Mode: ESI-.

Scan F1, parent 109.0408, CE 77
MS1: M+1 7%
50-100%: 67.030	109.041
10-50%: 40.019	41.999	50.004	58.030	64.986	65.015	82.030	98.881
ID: C5H5N2O-; most likely C5H6N2O as [M-H]-. No structure assigned. Elutes at 3.0 min.
Structure candidates for C5H6N2O [M-H]-, most likely first: N-[(Z)-2-cyanoethenyl]acetamide, CC(=O)NC=CC#N (30%); N-(1-cyanoethenyl)acetamide, C=C(C#N)NC(C)=O (8%); other (62%)
Fragment ions: 40.019 C2H2N- loss of C3H3NO; 41.999 CNO- loss of C4H5N; 50.004 C3N- loss of C2H5NO; 65.015 C3HN2- loss of C2H4O; 67.030 C3H3N2- loss of C2H2O; 82.030 C4H4NO- loss of HCN; 109.041 C5H5N2O- precursor

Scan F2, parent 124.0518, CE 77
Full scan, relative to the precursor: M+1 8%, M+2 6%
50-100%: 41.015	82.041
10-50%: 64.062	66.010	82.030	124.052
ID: Composition C5H6N3O-; not identified further. Elutes at 3.0 min.
Fragment ions: 82.030 C4H4NO- loss of CH2N2; 82.041 C3H4N3- loss of C2H2O; 124.052 C5H6N3O- precursor

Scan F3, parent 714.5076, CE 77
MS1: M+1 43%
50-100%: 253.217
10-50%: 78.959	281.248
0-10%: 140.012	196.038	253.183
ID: Fragments are those of a phosphatidylethanolamine. Mass fits PE 16:1_18:1, C39H74NO8P, as [M-H]-. Elutes at 3.0 min.
Fragment ions: 78.959 O3P-; 140.012 C2H7NO4P-; 253.217 C16H29O2-; 281.248 C18H33O2-

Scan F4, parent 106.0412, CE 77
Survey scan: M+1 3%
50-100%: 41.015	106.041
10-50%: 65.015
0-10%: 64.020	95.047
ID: C5H4N3-; most likely C5H5N3 as [M-H]-. No structure assigned. Elutes at 3.0 min.
Structure candidates for C5H5N3 [M-H]-, most likely first: 5-ethynyl-1H-imidazol-2-amine, C#Cc1cnc(N)[nH]1 (11%); CC(CC#N)=NC#N (in silico) (4%); other (85%)
Fragment ions: 64.020 C4H2N- loss of CH2N2; 65.015 C3HN2- loss of C2H3N; 106.041 C5H4N3- precursor

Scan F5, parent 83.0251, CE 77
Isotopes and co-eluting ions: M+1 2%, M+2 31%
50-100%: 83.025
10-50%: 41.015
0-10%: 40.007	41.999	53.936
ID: C3H3N2O-; most likely C3H4N2O as [M-H]-. No structure assigned. Elutes at 3.0 min.
Structure candidates for C3H4N2O [M-H]-, most likely first: N-cyanoacetamide, CC(=O)NC#N (24%); other (76%)
Fragment ions: 41.999 CNO- loss of C2H3N; 83.025 C3H3N2O- precursor

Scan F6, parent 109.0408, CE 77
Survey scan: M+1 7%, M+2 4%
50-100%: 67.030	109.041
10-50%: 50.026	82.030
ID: C5H5N2O-; most likely C5H6N2O as [M-H]-. No structure assigned. Elutes at 3.1 min.
Structure candidates for C5H6N2O [M-H]-, most likely first: 1-Acetylimidazole, CC(=O)n1ccnc1 (30%); N-(1-cyanoethenyl)acetamide, C=C(C#N)NC(C)=O (8%); other (62%)
Fragment ions: 67.030 C3H3N2- loss of C2H2O; 82.030 C4H4NO- loss of HCN; 109.041 C5H5N2O- precursor

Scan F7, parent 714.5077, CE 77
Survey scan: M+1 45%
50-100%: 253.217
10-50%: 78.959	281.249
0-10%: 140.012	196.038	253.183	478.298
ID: Lipid: PE 16:1_18:1 (C39H74NO8P, [M-H]-). Elutes at 3.1 min.
Fragment ions: 78.959 O3P-; 140.012 C2H7NO4P-; 253.217 C16H29O2-; 281.249 C18H33O2-

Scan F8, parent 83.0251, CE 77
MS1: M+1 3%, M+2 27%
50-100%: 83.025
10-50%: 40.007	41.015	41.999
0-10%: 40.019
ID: C3H3N2O-; most likely C3H4N2O as [M-H]-. No structure assigned. Elutes at 3.1 min.
Structure candidates for C3H4N2O [M-H]-, most likely first: N-cyanoacetamide, CC(=O)NC#N (25%); other (75%)
Fragment ions: 40.019 C2H2N- loss of HNCO; 41.999 CNO- loss of C2H3N; 83.025 C3H3N2O- precursor

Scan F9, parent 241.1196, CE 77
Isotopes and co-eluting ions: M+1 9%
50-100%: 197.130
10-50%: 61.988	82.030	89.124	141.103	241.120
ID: Composition C11H17N2O4-; not identified further. Class: Carboxylic acids and derivatives. Elutes at 3.1 min.
Fragment ions: 82.030 C4H4NO-; 141.103 C7H13N2O-; 197.130 C10H17N2O2- loss of CO2; 241.120 C11H17N2O4- precursor

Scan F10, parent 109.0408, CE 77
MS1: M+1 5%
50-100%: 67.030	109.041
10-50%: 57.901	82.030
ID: C5H5N2O-; most likely C5H6N2O as [M-H]-. No structure assigned. Elutes at 3.1 min.
Structure candidates for C5H6N2O [M-H]-, most likely first: 1-Acetylimidazole, CC(=O)n1ccnc1 (36%); N-(1-cyanoethenyl)acetamide, C=C(C#N)NC(C)=O (5%); other (59%)
Fragment ions: 67.030 C3H3N2- loss of C2H2O; 82.030 C4H4NO- loss of HCN; 109.041 C5H5N2O- precursor

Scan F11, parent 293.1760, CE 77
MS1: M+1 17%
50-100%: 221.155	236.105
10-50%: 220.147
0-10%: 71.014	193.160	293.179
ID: Formula only (level 4): ion C17H25O4-; adduct uncertain. Elutes at 3.1 min.
Fragment ions: 71.014 C3H3O2-; 220.147 C14H20O2-•; 221.155 C14H21O2- loss of C3H4O2; 236.105 C13H16O4-•; 293.179 C17H25O4- precursor

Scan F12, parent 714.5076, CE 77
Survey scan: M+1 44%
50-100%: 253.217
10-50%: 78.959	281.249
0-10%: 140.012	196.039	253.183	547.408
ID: phosphatidylethanolamine; PE 16:1_18:1; C39H74NO8P; [M-H]-. Elutes at 3.1 min.
Fragment ions: 78.959 O3P-; 140.012 C2H7NO4P-; 253.217 C16H29O2-; 281.249 C18H33O2-

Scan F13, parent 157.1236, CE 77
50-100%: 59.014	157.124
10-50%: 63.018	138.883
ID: C9H17O2-; most likely C9H18O2 as [M-H]-. No structure assigned. Elutes at 3.1 min.
Structure candidates for C9H18O2 [M-H]-, most likely first: Heptyl acetate, CCCCCCCOC(C)=O (28%); other (72%)
Fragment ions: 59.014 C2H3O2- loss of C7H14; 157.124 C9H17O2- precursor

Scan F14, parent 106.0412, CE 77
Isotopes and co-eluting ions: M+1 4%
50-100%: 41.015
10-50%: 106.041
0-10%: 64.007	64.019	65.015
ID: C5H4N3-; most likely C5H5N3 as [M-H]-. No structure assigned. Elutes at 3.2 min.
Structure candidates for C5H5N3 [M-H]-, most likely first: 5-ethynyl-1H-imidazol-2-amine, C#Cc1cnc(N)[nH]1 (11%); CC(CC#N)=NC#N (in silico) (4%); other (85%)
Fragment ions: 64.019 C4H2N- loss of CH2N2; 65.015 C3HN2- loss of C2H3N; 106.041 C5H4N3- precursor

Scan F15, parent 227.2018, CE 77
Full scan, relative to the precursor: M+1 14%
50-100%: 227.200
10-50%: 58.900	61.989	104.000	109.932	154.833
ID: No confident match or formula. Elutes at 3.2 min.

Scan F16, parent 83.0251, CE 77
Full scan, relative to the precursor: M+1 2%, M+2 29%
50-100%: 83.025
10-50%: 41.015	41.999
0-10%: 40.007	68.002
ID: C3H3N2O-; most likely C3H4N2O as [M-H]-. No structure assigned. Elutes at 3.2 min.
Structure candidates for C3H4N2O [M-H]-, most likely first: N-cyanoacetamide, CC(=O)NC#N (43%); other (57%)
Fragment ions: 41.999 CNO- loss of C2H3N; 68.002 C2N2O-•; 83.025 C3H3N2O- precursor

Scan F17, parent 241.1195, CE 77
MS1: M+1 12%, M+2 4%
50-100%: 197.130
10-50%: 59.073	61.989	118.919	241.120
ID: Composition C11H17N2O4-; not identified further. Elutes at 3.2 min.
Fragment ions: 197.130 C10H17N2O2- loss of CO2; 241.120 C11H17N2O4- precursor

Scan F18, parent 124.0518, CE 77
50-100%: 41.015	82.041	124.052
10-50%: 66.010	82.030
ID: Composition C5H6N3O-; not identified further. Elutes at 3.2 min.
Fragment ions: 82.030 C4H4NO- loss of CH2N2; 82.041 C3H4N3- loss of C2H2O; 124.052 C5H6N3O- precursor

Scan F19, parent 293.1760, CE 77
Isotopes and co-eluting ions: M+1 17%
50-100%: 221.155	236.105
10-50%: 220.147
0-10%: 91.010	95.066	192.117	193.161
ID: The ion is best explained as C17H25O4-. Elutes at 3.2 min.
Fragment ions: 220.147 C14H20O2-•; 221.155 C14H21O2- loss of C3H4O2; 236.105 C13H16O4-•

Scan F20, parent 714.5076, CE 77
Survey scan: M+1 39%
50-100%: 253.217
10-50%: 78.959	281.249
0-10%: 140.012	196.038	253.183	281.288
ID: Level 3: PE 16:1_18:1 | C39H74NO8P | [M-H]-. Elutes at 3.2 min.
Fragment ions: 78.959 O3P-; 253.217 C16H29O2-; 281.249 C18H33O2-

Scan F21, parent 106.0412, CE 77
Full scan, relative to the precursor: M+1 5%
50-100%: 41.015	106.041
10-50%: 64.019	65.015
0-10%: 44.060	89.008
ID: Composition C5H4N3-; not identified further. Elutes at 3.2 min.
Fragment ions: 64.019 C4H2N- loss of CH2N2; 65.015 C3HN2- loss of C2H3N; 106.041 C5H4N3- precursor

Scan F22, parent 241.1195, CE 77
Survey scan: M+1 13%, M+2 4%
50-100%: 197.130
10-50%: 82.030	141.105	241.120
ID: C11H17N2O4-; most likely C11H18N2O4 as [M-H]-. No structure assigned. Elutes at 3.2 min.
Structure candidates for C11H18N2O4 [M-H]-, most likely first: Pyroglutamylleucine, CC(C)CC(NC(=O)C1CCC(=O)N1)C(=O)O (41%); PyroglutamylIsoleucine, CCC(C)C(NC(=O)C1CCC(=O)N1)C(=O)O (28%); 2-[(5-oxopyrrolidine-2-carbonyl)amino]hexanoic acid, CCCCC(NC(=O)C1CCC(=O)N1)C(=O)O (5%); other (26%)
Fragment ions: 82.030 C4H4NO-; 197.130 C10H17N2O2- loss of CO2; 241.120 C11H17N2O4- precursor

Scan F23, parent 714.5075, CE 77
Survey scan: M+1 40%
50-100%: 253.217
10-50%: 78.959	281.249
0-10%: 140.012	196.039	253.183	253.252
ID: [M-H]- of PE 16:1_18:1, C39H74NO8P (rule-based lipid annotation). Elutes at 3.3 min.
Fragment ions: 78.959 O3P-; 140.012 C2H7NO4P-; 253.217 C16H29O2-; 281.249 C18H33O2-

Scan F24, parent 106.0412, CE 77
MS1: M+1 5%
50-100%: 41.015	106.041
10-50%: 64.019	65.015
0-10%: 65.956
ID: C5H4N3-; most likely C5H5N3 as [M-H]-. No structure assigned. Elutes at 3.3 min.
Structure candidates for C5H5N3 [M-H]-, most likely first: 5-ethynyl-1H-imidazol-2-amine, C#Cc1cnc(N)[nH]1 (11%); CC(CC#N)=NC#N (in silico) (4%); other (85%)
Fragment ions: 64.019 C4H2N- loss of CH2N2; 65.015 C3HN2- loss of C2H3N; 106.041 C5H4N3- precursor

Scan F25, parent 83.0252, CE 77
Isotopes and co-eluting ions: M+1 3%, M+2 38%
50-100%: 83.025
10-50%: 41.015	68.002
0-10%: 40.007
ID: C3H3N2O-; most likely C3H4N2O as [M-H]-. No structure assigned. Elutes at 3.3 min.
Structure candidates for C3H4N2O [M-H]-, most likely first: N-cyanoacetamide, CC(=O)NC#N (43%); other (57%)
Fragment ions: 68.002 C2N2O-•; 83.025 C3H3N2O- precursor

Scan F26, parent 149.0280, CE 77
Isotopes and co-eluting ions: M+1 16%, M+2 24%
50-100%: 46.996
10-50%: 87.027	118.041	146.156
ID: Composition C5H9O3S-; not identified further. Elutes at 3.3 min.
Structure candidates for C5H10O3S [M-H]-, most likely first: 2-hydroxy-4-(methylthio)butanoate, CSCCC(O)C(=O)O (16%); CC(C(=O)O)C(S)CO (in silico) (7%); CC(S)C(CO)C(=O)O (in silico) (3%); other (74%)
Fragment ions: 46.996 CH3S-; 87.027 C4H7S- loss of CH2O3

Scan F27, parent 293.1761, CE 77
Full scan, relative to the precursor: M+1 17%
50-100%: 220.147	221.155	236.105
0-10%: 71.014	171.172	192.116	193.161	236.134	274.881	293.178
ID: No confident match or formula. Elutes at 3.3 min.

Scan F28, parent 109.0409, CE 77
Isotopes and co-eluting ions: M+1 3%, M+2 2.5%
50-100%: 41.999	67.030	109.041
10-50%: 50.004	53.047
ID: C5H5N2O-; most likely C5H6N2O as [M-H]-. No structure assigned. Elutes at 3.3 min.
Structure candidates for C5H6N2O [M-H]-, most likely first: 1-Acetylimidazole, CC(=O)n1ccnc1 (36%); 1-(1H-imidazol-5-yl)ethenol, C=C(O)c1cnc[nH]1 (3%); other (61%)
Fragment ions: 41.999 CNO- loss of C4H5N; 50.004 C3N- loss of C2H5NO; 67.030 C3H3N2- loss of C2H2O; 109.041 C5H5N2O- precursor

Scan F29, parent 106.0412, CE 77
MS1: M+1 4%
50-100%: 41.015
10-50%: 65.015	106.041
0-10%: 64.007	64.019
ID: Composition C5H4N3-; not identified further. Elutes at 3.3 min.
Fragment ions: 64.019 C4H2N- loss of CH2N2; 65.015 C3HN2- loss of C2H3N; 106.041 C5H4N3- precursor

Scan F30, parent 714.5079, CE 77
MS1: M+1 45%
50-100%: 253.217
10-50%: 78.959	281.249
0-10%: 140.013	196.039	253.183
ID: [M-H]- of PE 16:1_18:1, C39H74NO8P (rule-based lipid annotation). Elutes at 3.3 min.
Fragment ions: 78.959 O3P-; 253.217 C16H29O2-; 281.249 C18H33O2-

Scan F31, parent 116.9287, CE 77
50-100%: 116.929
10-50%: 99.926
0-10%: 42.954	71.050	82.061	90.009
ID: No annotation. Elutes at 3.3 min.

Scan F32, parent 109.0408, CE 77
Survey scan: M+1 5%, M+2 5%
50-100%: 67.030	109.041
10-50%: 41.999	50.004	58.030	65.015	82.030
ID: C5H5N2O-; most likely C5H6N2O as [M-H]-. No structure assigned. Elutes at 3.4 min.
Structure candidates for C5H6N2O [M-H]-, most likely first: N-[(Z)-2-cyanoethenyl]acetamide, CC(=O)NC=CC#N (31%); N-(1-cyanoethenyl)acetamide, C=C(C#N)NC(C)=O (8%); other (61%)
Fragment ions: 41.999 CNO- loss of C4H5N; 50.004 C3N- loss of C2H5NO; 65.015 C3HN2- loss of C2H4O; 67.030 C3H3N2- loss of C2H2O; 82.030 C4H4NO- loss of HCN; 109.041 C5H5N2O- precursor

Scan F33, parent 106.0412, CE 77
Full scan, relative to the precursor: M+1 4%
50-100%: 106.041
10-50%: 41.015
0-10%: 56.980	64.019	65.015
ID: C5H4N3-; most likely C5H5N3 as [M-H]-. No structure assigned. Elutes at 3.4 min.
Structure candidates for C5H5N3 [M-H]-, most likely first: 5-ethynyl-1H-imidazol-2-amine, C#Cc1cnc(N)[nH]1 (11%); CC(CC#N)=NC#N (in silico) (4%); other (85%)
Fragment ions: 64.019 C4H2N- loss of CH2N2; 65.015 C3HN2- loss of C2H3N; 106.041 C5H4N3- precursor

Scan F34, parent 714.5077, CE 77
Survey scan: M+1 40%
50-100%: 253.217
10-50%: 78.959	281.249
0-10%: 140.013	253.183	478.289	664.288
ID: PE 16:1_18:1, C39H74NO8P, [M-H]-; phosphatidylethanolamine by its class-specific fragments. Elutes at 3.4 min.
Fragment ions: 78.959 O3P-; 140.013 C2H7NO4P-; 253.217 C16H29O2-; 281.249 C18H33O2-

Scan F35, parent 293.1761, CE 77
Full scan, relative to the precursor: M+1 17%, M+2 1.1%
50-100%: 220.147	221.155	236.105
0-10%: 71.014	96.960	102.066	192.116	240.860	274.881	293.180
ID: No annotation. Elutes at 3.4 min.

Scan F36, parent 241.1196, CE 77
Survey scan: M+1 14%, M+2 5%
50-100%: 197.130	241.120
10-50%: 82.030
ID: C11H17N2O4-; most likely C11H18N2O4 as [M-H]-. No structure assigned. Elutes at 3.4 min.
Structure candidates for C11H18N2O4 [M-H]-, most likely first: Pyroglutamylleucine, CC(C)CC(NC(=O)C1CCC(=O)N1)C(=O)O (18%); PyroglutamylIsoleucine, CCC(C)C(NC(=O)C1CCC(=O)N1)C(=O)O (4%); other (78%)
Fragment ions: 82.030 C4H4NO-; 197.130 C10H17N2O2- loss of CO2; 241.120 C11H17N2O4- precursor

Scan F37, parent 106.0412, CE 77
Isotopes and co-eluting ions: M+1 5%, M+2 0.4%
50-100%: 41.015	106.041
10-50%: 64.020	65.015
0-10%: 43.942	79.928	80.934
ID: Composition C5H4N3-; not identified further. Elutes at 3.5 min.
Fragment ions: 64.020 C4H2N- loss of CH2N2; 65.015 C3HN2- loss of C2H3N; 106.041 C5H4N3- precursor

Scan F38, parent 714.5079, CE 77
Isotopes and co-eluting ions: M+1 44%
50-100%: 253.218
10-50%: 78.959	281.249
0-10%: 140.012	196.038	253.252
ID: [M-H]- of PE 16:1_18:1, C39H74NO8P (rule-based lipid annotation). Chain lengths come from the fragments; sn-positions and double-bond positions are open. Elutes at 3.5 min.
Fragment ions: 78.959 O3P-; 140.012 C2H7NO4P-; 196.038 C5H11NO5P-; 253.218 C16H29O2-; 281.249 C18H33O2-

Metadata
Sample origin: Escherichia coli
Instrument: Thermo Orbitrap Exploris 240
Dose: 4x MIC
Time: 4 h
Material: bacterial cell pellet
Strain: clinical isolate
Title: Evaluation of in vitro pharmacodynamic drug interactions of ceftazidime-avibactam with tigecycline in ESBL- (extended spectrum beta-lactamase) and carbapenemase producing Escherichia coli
